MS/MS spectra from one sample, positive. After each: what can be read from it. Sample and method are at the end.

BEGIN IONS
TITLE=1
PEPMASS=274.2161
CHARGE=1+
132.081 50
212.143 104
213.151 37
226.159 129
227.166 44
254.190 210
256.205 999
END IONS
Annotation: Tentative composition C18H28NO+. (p = 0.66). Eluted at 627 s.
Annotated peaks: 132.081 C9H10N+ | 212.143 C15H18N+ loss of C3H10O | 226.159 C16H20N+ loss of C2H8O | 256.205 C18H26N+ loss of H2O

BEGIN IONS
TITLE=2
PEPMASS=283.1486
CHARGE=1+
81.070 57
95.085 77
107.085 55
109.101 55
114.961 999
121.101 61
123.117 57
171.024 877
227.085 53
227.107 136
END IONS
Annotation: C12H28O3PS+; most likely C12H27O3PS as [M+H]+. No structure assigned. (p = 0.90). Eluted at 632 s.
Annotated peaks: 81.070 C6H9+ | 95.085 C7H11+ | 107.085 C8H11+ | 109.101 C8H13+ | 114.961 H4O3PS+ | 121.101 C9H13+ | 123.117 C9H15+ | 171.024 C4H12O3PS+ | 227.085 C8H20O3PS+ loss of C4H8

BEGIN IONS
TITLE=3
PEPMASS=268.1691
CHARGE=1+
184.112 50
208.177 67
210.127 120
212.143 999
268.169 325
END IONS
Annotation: Composition C18H22NO+; not identified further. (p = 1.00). Eluted at 637 s.
Annotated peaks: 184.112 C13H14N+ loss of C5H8O | 210.127 C15H16N+ loss of C3H6O | 212.143 C15H18N+ loss of C3H4O | 268.169 precursor

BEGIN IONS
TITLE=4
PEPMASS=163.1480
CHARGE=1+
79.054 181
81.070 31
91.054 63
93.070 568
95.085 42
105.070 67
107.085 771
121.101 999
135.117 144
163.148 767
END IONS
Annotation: Composition C12H19+; not identified further. (p = 1.00). Eluted at 649 s.
Annotated peaks: 79.054 C6H7+ loss of C6H12 | 91.054 C7H7+ loss of C5H12 | 93.070 C7H9+ loss of C5H10 | 95.085 C7H11+ loss of C5H8 | 105.070 C8H9+ loss of C4H10 | 107.085 C8H11+ loss of C4H8 | 121.101 C9H13+ loss of C3H6 | 135.117 C10H15+ loss of C2H4 | 163.148 precursor

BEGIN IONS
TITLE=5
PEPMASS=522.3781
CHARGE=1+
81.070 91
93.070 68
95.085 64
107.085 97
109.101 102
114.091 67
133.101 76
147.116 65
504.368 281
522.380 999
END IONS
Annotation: Composition C30H52NO6+; not identified further. (p = 1.00). Eluted at 660 s.
Annotated peaks: 81.070 C6H9+ | 93.070 C7H9+ | 95.085 C7H11+ | 107.085 C8H11+ | 109.101 C8H13+ | 114.091 C6H12NO+ | 133.101 C10H13+ | 147.116 C11H15+ | 504.368 C30H50NO5+ loss of H2O | 522.380 precursor

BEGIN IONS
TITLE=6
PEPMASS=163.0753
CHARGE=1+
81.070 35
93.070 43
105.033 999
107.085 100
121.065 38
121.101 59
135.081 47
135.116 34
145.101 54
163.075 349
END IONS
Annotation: Composition C10H11O2+; not identified further. (p = 1.00). Eluted at 627 s.
Annotated peaks: 93.070 C7H9+ loss of C3H2O2 | 105.033 C7H5O+ loss of C3H6O | 107.085 C8H11+ loss of C2O2 | 135.081 C9H11O+ loss of CO | 163.075 precursor

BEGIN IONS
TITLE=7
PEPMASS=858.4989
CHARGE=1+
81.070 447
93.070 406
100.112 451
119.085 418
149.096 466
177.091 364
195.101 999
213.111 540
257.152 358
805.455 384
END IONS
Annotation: Composition C47H72NO13+; not identified further. (p = 0.99). Eluted at 652 s.
Annotated peaks: 81.070 C6H9+ | 93.070 C7H9+ | 119.085 C9H11+ | 149.096 C10H13O+ | 177.091 C11H13O2+ | 195.101 C11H15O3+ | 213.111 C11H17O4+ | 257.152 C17H21O2+

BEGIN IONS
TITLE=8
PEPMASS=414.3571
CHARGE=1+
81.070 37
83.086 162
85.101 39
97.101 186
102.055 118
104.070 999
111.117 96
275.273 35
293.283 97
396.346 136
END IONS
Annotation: Composition C24H48NO4+; not identified further. Likely class: Carboxylic acids and derivatives. (p = 1.00). Eluted at 669 s.
Annotated peaks: 83.086 C6H11+ | 97.101 C7H13+ | 102.055 C4H8NO2+ | 104.070 C4H10NO2+ | 111.117 C8H15+ | 293.283 C20H37O+ | 396.346 C24H46NO3+ loss of H2O

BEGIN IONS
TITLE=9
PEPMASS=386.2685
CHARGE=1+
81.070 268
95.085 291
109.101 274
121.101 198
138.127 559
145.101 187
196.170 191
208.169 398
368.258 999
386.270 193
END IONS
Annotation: Composition C24H36NO3+; not identified further. (p = 1.00). Eluted at 655 s.
Annotated peaks: 81.070 C6H9+ | 95.085 C7H11+ | 109.101 C8H13+ | 121.101 C9H13+ | 138.127 C9H16N+ | 196.170 C12H22NO+ | 208.169 C13H22NO+ | 368.258 C24H34NO2+ loss of H2O | 386.270 precursor

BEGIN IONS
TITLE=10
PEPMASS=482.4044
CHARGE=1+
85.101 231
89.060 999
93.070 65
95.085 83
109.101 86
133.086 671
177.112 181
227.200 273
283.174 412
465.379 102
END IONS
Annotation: C25H56NO7+; most likely C25H52O7 as [M+NH4]+. No structure assigned. (p = 0.94). Eluted at 661 s.
Annotated peaks: 85.101 C6H13+ | 93.070 C7H9+ | 95.085 C7H11+ | 109.101 C8H13+ | 227.200 C14H27O2+ | 283.174 C12H27O7+ | 465.379 C25H53O7+ loss of NH3
Structure candidates for C25H52O7 [M+NH4]+, most likely first: CCCCCCCCCCCCCOCCOCCOCCOCCOCCOCCO 30% | CC(C)CCCCCCCCCCOCCOCCOCCOCCOCCOCCO 9% | other 61%

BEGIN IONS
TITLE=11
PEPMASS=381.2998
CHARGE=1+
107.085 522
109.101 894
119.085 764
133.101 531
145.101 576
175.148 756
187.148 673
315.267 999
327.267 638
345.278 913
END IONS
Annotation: Composition C23H41O4+; not identified further. (p = 0.92). Eluted at 626 s.
Annotated peaks: 107.085 C8H11+ | 109.101 C8H13+ | 119.085 C9H11+ | 133.101 C10H13+ | 175.148 C13H19+ | 187.148 C14H19+ | 315.267 C22H35O+ loss of CH6O3 | 327.267 C23H35O+ loss of 3 H2O | 345.278 C23H37O2+ loss of 2 H2O

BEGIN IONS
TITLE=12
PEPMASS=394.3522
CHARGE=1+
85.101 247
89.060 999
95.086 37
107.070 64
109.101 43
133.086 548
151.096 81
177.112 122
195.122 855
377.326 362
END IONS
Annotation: C21H48NO5+; most likely C21H44O5 as [M+NH4]+. No structure assigned. (p = 0.94). Eluted at 659 s.
Annotated peaks: 85.101 C6H13+ | 107.070 C4H11O3+ | 109.101 C8H13+ | 151.096 C6H15O4+ | 195.122 C8H19O5+ | 377.326 C21H45O5+ loss of NH3
Structure candidates for C21H44O5 [M+NH4]+, most likely first: 2-[2-[2-(2-tridecoxyethoxy)ethoxy]ethoxy]ethanol, CCCCCCCCCCCCCOCCOCCOCCOCCO 13% | 2-[2-[2-(2-tridecan-7-yloxyethoxy)ethoxy]ethoxy]ethanol, CCCCCCC(CCCCCC)OCCOCCOCCOCCO 6% | CCCCCCCCCCCC(C)OCCOCCOCCOCCO (in silico) 4% | other 77%

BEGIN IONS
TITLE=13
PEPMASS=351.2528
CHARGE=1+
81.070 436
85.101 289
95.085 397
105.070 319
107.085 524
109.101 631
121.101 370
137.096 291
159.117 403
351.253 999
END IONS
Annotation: C21H35O4+; most likely C21H34O4 as [M+H]+. No structure assigned. (p = 0.85). Eluted at 628 s.
Annotated peaks: 81.070 C6H9+ | 85.101 C6H13+ | 95.085 C7H11+ | 105.070 C8H9+ | 107.085 C8H11+ | 109.101 C8H13+ | 121.101 C9H13+ | 137.096 C9H13O+ | 159.117 C12H15+ | 351.253 precursor
Structure candidates for C21H34O4 [M+H]+, most likely first: Tetrahydrocorticosterone, CC12CC(O)C3C(CCC4CC(O)CCC43C)C1CCC2C(=O)CO 16% | Pregnanetriolone, CC(O)C1(O)CCC2C3CCC4CC(O)CCC4(C)C3C(=O)CC21C 7% | brassicicene B, COCC1(O)CCC2C1=CC1(C)C(=C(C(C)C)CC1O)CC(O)C2C 5% | other 72%

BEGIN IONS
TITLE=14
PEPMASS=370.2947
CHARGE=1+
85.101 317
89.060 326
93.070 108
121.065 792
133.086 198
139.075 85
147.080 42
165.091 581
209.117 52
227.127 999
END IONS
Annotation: C21H40NO4+; most likely C21H36O4 as [M+NH4]+. No structure assigned. Likely class: Phenol ethers. (p = 0.99). Eluted at 640 s.
Annotated peaks: 85.101 C6H13+ | 93.070 C7H9+ | 121.065 C8H9O+ | 139.075 C8H11O2+ | 147.080 C10H11O+ | 165.091 C10H13O2+ | 227.127 C12H19O4+
Structure candidates for C21H36O4 [M+NH4]+, most likely first: CCCCCCC(C)(C)c1ccc(OCCOCCOCCO)cc1 29% | other 71%

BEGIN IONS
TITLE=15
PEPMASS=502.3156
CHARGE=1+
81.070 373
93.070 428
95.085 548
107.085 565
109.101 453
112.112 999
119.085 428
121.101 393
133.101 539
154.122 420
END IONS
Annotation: Composition C29H44NO6+; not identified further. (p = 0.99). Eluted at 658 s.
Annotated peaks: 81.070 C6H9+ | 93.070 C7H9+ | 95.085 C7H11+ | 107.085 C8H11+ | 109.101 C8H13+ | 112.112 C7H14N+ | 119.085 C9H11+ | 121.101 C9H13+ | 133.101 C10H13+ | 154.122 C9H16NO+

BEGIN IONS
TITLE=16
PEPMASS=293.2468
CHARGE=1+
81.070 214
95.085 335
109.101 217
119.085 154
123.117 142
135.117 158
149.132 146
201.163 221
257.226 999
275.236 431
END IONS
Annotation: C19H33O2+; most likely C19H32O2 as [M+H]+. No structure assigned. (p = 0.86). Eluted at 650 s.
Annotated peaks: 81.070 C6H9+ | 95.085 C7H11+ | 109.101 C8H13+ | 119.085 C9H11+ | 123.117 C9H15+ | 135.117 C10H15+ | 149.132 C11H17+ | 257.226 C19H29+ loss of 2 H2O | 275.236 C19H31O+ loss of H2O

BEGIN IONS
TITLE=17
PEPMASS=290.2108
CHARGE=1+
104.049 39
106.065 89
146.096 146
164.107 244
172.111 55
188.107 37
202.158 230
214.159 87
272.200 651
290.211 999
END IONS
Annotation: C18H28NO2+; most likely C18H27NO2 as [M+H]+. No structure assigned. (p = 0.97). Eluted at 625 s.
Annotated peaks: 104.049 C7H6N+ | 106.065 C7H8N+ | 146.096 C10H12N+ | 164.107 C10H14NO+ | 172.111 C12H14N+ | 188.107 C12H14NO+ | 202.158 C14H20N+ loss of C4H8O2 | 214.159 C15H20N+ loss of C3H8O2 | 272.200 C18H26NO+ loss of H2O | 290.211 precursor

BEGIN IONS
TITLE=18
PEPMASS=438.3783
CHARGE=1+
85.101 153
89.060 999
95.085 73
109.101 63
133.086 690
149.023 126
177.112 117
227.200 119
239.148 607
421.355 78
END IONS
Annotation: C23H52NO6+; most likely C23H48O6 as [M+NH4]+. No structure assigned. Likely class: Organooxygen compounds. (p = 0.94). Eluted at 663 s.
Annotated peaks: 85.101 C6H13+ | 95.085 C7H11+ | 109.101 C8H13+ | 227.200 C14H27O2+ | 239.148 C10H23O6+
Structure candidates for C23H48O6 [M+NH4]+, most likely first: 2-[2-[2-[2-(2-tridecoxyethoxy)ethoxy]ethoxy]ethoxy]ethanol, CCCCCCCCCCCCCOCCOCCOCCOCCOCCO 30% | other 70%

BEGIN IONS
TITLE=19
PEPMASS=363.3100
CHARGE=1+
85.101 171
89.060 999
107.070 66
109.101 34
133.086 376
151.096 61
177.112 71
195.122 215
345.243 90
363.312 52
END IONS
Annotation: Composition C20H43O5+; not identified further. Likely class: Organooxygen compounds. (p = 1.00). Eluted at 653 s.
Annotated peaks: 85.101 C6H13+ | 107.070 C4H11O3+ | 151.096 C6H15O4+ | 195.122 C8H19O5+ | 363.312 precursor

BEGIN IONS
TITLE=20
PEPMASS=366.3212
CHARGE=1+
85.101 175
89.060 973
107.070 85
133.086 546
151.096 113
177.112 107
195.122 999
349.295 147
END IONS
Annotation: C19H44NO5+; most likely C19H40O5 as [M+NH4]+. No structure assigned. Likely class: Organooxygen compounds. (p = 0.99). Eluted at 636 s.
Annotated peaks: 85.101 C6H13+ | 107.070 C4H11O3+ | 151.096 C6H15O4+ | 195.122 C8H19O5+ | 349.295 C19H41O5+ loss of NH3
Structure candidates for C19H40O5 [M+NH4]+, most likely first: 2-[2-[2-(2-undecoxyethoxy)ethoxy]ethoxy]ethanol, CCCCCCCCCCCOCCOCCOCCOCCO 49% | other 51%

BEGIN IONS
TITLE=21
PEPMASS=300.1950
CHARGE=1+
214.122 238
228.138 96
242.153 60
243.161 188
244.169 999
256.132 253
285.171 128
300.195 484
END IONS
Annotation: C19H26NO2+; most likely C19H25NO2 as [M+H]+. No structure assigned. (p = 0.82). Eluted at 640 s.
Annotated peaks: 214.122 C14H16NO+ loss of C5H10O | 228.138 C15H18NO+ loss of C4H8O | 242.153 C16H20NO+ loss of C3H6O | 243.161 C16H21NO+• | 244.169 C16H22NO+ loss of C3H4O | 256.132 C16H18NO2+ loss of C3H8 | 285.171 C18H23NO2+• | 300.195 precursor

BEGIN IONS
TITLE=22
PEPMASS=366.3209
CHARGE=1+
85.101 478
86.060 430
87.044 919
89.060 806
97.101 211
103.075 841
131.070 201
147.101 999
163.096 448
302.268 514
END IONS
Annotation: Composition C19H44NO5+; not identified further. Likely class: Organooxygen compounds. (p = 0.96). Eluted at 667 s.
Annotated peaks: 85.101 C6H13+ | 87.044 C4H7O2+ | 97.101 C7H13+ | 103.075 C5H11O2+ | 131.070 C6H11O3+ | 147.101 C7H15O3+ | 163.096 C7H15O4+ | 302.268 C17H36NO3+ loss of C2H8O2

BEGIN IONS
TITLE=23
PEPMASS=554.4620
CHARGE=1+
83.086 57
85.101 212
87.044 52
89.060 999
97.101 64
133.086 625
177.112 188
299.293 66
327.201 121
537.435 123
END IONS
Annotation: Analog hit: Polidocanol | CCCCCCCCCCCCOCCOCCOCCOCCOCCOCCOCCOCCOCCO | [M+NH4]+ | delta -46.0055 | -CH2O2. Formula C29H60O8, [M+NH4]+. Treat the relationship as a lead only. Eluted at 692 s.
Annotated peaks: 83.086 C6H11+ | 85.101 C6H13+ | 87.044 C4H7O2+ | 97.101 C7H13+ | 327.201 C14H31O8+ | 537.435 C29H61O8+ loss of NH3

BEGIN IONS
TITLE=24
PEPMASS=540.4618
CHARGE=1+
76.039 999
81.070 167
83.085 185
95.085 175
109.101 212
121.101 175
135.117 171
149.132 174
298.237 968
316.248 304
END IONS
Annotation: Composition C32H62NO5+; not identified further. Likely class: Carboxylic acids and derivatives. (p = 1.00). Eluted at 697 s.
Annotated peaks: 76.039 C2H6NO2+ | 81.070 C6H9+ | 83.085 C6H11+ | 95.085 C7H11+ | 109.101 C8H13+ | 121.101 C9H13+ | 135.117 C10H15+ | 149.132 C11H17+ | 298.237 C17H32NO3+ | 316.248 C17H34NO4+

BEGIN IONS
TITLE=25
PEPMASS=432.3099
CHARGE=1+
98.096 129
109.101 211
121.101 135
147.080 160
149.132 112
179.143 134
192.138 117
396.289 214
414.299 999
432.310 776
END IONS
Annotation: Composition C26H42NO4+; not identified further. (p = 1.00). Eluted at 669 s.
Annotated peaks: 98.096 C6H12N+ | 109.101 C8H13+ | 121.101 C9H13+ | 147.080 C10H11O+ | 149.132 C11H17+ | 179.143 C12H19O+ | 192.138 C12H18NO+ | 396.289 C26H38NO2+ loss of 2 H2O | 414.299 C26H40NO3+ loss of H2O | 432.310 precursor

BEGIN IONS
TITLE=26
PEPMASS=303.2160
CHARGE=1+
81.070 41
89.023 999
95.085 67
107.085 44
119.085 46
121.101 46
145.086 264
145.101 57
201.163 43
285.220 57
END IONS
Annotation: C16H31O5+; most likely C16H30O5 as [M+H]+. No structure assigned. (p = 0.94). Eluted at 648 s.
Annotated peaks: 81.070 C6H9+ | 89.023 C3H5O3+ | 95.085 C7H11+ | 107.085 C8H11+ | 119.085 C9H11+ | 121.101 C9H13+ | 201.163 C15H21+

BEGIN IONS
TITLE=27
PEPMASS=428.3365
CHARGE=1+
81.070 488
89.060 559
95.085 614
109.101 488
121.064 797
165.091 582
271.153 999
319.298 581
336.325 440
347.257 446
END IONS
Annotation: Composition C24H46NO5+; not identified further. (p = 0.99). Eluted at 652 s.
Annotated peaks: 81.070 C6H9+ | 95.085 C7H11+ | 109.101 C8H13+ | 121.064 C8H9O+ | 165.091 C10H13O2+ | 271.153 C14H23O5+ | 319.298 C22H39O+ | 336.325 C22H42NO+ loss of C2H4O4 | 347.257 C22H35O3+ loss of C2H11NO2

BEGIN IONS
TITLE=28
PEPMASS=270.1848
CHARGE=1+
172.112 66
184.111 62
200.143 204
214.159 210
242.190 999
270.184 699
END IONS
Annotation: C18H24NO+; most likely C18H23NO as [M+H]+. No structure assigned. (p = 0.81). Eluted at 634 s.
Annotated peaks: 172.112 C12H14N+ loss of C6H10O | 184.111 C13H14N+ loss of C5H10O | 200.143 C14H18N+ loss of C4H6O | 214.159 C15H20N+ loss of C3H4O | 242.190 C17H24N+ loss of CO | 270.184 precursor

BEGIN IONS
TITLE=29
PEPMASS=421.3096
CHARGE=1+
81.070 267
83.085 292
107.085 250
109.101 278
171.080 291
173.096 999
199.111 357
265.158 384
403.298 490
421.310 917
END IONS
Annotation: Composition C29H41O2+; not identified further. (p = 0.94). Eluted at 682 s.
Annotated peaks: 81.070 C6H9+ | 83.085 C6H11+ | 107.085 C8H11+ | 109.101 C8H13+ | 171.080 C12H11O+ | 173.096 C12H13O+ | 199.111 C14H15O+ | 265.158 C19H21O+ | 403.298 C29H39O+ loss of H2O | 421.310 precursor

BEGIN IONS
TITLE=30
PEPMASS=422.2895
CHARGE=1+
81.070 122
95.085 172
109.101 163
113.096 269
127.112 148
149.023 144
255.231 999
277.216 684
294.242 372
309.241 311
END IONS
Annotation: Composition C24H40NO5+; not identified further. (p = 0.93). Eluted at 661 s.
Annotated peaks: 81.070 C6H9+ | 95.085 C7H11+ | 109.101 C8H13+ | 113.096 C7H13O+ | 127.112 C8H15O+ | 149.023 C8H5O3+ | 255.231 C16H31O2+ | 277.216 C18H29O2+ | 294.242 C18H32NO2+ | 309.241 C19H33O3+

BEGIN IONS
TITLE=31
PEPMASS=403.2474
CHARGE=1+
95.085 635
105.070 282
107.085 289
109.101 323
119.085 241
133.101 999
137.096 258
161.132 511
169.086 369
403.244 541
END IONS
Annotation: Formula C24H34O5, ion [M+H]+. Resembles Gamabufotalin (OC12CCC(c3ccc(=O)oc3)C1(C)CC(O)C1C2CCC2CC(O)CCC21C) but not peak for peak; possibly an isomer. Class: Lipids and lipid-like molecules > Steroids and steroid derivatives. Eluted at 628 s.
Annotated peaks: 95.085 C7H11+ | 105.070 C8H9+ | 107.085 C8H11+ | 109.101 C8H13+ | 119.085 C9H11+ | 133.101 C10H13+ | 161.132 C12H17+ | 403.244 precursor

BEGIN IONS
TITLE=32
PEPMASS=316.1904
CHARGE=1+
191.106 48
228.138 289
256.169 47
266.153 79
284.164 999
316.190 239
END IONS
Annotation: C19H26NO3+; most likely C19H25NO3 as [M+H]+. No structure assigned. (p = 0.92). Eluted at 626 s.
Annotated peaks: 191.106 C12H15O2+ | 228.138 C15H18NO+ loss of C4H8O2 | 256.169 C17H22NO+ loss of C2H4O2 | 266.153 C18H20NO+ loss of CH6O2 | 284.164 C18H22NO2+ loss of CH4O | 316.190 precursor

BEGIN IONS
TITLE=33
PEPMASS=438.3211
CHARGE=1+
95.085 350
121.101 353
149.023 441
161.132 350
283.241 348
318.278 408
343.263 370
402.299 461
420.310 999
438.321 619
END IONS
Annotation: Composition C25H44NO5+; not identified further. (p = 0.99). Eluted at 645 s.
Annotated peaks: 95.085 C7H11+ | 121.101 C9H13+ | 149.023 C8H5O3+ | 161.132 C12H17+ | 318.278 C21H36NO+ | 343.263 C23H35O2+ loss of C2H9NO3 | 402.299 C25H40NO3+ loss of 2 H2O | 420.310 C25H42NO4+ loss of H2O | 438.321 precursor

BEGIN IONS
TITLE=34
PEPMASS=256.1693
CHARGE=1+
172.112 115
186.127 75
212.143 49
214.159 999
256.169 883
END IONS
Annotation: Composition C17H22NO+; not identified further. (p = 0.99). Eluted at 627 s.
Annotated peaks: 172.112 C12H14N+ loss of C5H8O | 186.127 C13H16N+ loss of C4H6O | 212.143 C15H18N+ loss of C2H4O | 214.159 C15H20N+ loss of C2H2O | 256.169 precursor

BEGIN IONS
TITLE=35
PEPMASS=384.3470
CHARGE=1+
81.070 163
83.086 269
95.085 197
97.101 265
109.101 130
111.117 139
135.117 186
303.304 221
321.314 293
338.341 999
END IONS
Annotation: C23H46NO3+; most likely C23H45NO3 as [M+H]+. No structure assigned. (p = 0.98). Eluted at 686 s.
Annotated peaks: 81.070 C6H9+ | 83.086 C6H11+ | 95.085 C7H11+ | 97.101 C7H13+ | 109.101 C8H13+ | 111.117 C8H15+ | 135.117 C10H15+ | 303.304 C22H39+ loss of CH7NO3 | 321.314 C22H41O+ loss of CH5NO2 | 338.341 C22H44NO+ loss of CH2O2
Structure candidates for C23H45NO3 [M+H]+, most likely first: 23-amino-23-oxotricosanoic acid, NC(=O)CCCCCCCCCCCCCCCCCCCCCC(=O)O 14% | other 86%

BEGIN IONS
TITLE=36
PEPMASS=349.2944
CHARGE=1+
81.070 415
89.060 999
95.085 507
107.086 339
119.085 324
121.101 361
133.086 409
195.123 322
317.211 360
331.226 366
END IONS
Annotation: C19H41O5+; most likely C19H40O5 as [M+H]+. No structure assigned. Likely class: Organooxygen compounds. (p = 0.95). Eluted at 639 s.
Annotated peaks: 81.070 C6H9+ | 95.085 C7H11+ | 107.086 C8H11+ | 119.085 C9H11+ | 121.101 C9H13+ | 195.123 C8H19O5+
Structure candidates for C19H40O5 [M+H]+, most likely first: 2-[2-[2-(2-undecoxyethoxy)ethoxy]ethoxy]ethanol, CCCCCCCCCCCOCCOCCOCCOCCO 11% | other 89%

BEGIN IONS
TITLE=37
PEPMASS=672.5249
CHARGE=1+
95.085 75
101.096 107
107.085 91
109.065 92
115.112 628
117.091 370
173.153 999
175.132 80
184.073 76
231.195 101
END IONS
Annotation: C34H74NO11+; most likely C34H70O11 as [M+NH4]+. No structure assigned. Likely class: Organooxygen compounds. (p = 0.92). Eluted at 656 s.
Annotated peaks: 95.085 C7H11+ | 101.096 C6H13O+ | 107.085 C8H11+ | 109.065 C7H9O+ | 115.112 C7H15O+ | 117.091 C6H13O2+ | 173.153 C10H21O2+ | 175.132 C9H19O3+ | 231.195 C13H27O3+
Structure candidates for C34H70O11 [M+NH4]+, most likely first: CCCCOC(C)COC(C)COC(C)COC(C)COC(C)COC(C)COC(C)COC(C)COC(C)COC(C)CO 15% | CCCCOCC(C)OCC(C)OCC(C)OCC(C)OCC(C)OCC(C)OCC(C)OCC(C)OCC(C)OCC(C)O (in silico) 12% | other 73%

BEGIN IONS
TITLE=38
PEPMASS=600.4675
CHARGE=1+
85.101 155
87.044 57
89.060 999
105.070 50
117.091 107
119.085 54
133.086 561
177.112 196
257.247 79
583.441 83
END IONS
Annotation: Tentative: Polidocanol (C30H62O10, [M+NH4]+), O(CCOCCOCCCCCCCCCCCC)CCOCCOCCOCCOCCOCCOCCO, or a close isomer. Chain isomers are possible. Belongs to Organooxygen compounds. Eluted at 649 s.
Annotated peaks: 85.101 C6H13+ | 87.044 C4H7O2+ | 89.060 C4H9O2+ | 117.091 C6H13O2+ | 133.086 C6H13O3+ | 177.112 C8H17O4+ | 257.247 C16H33O2+ | 583.441 C30H63O10+ loss of NH3
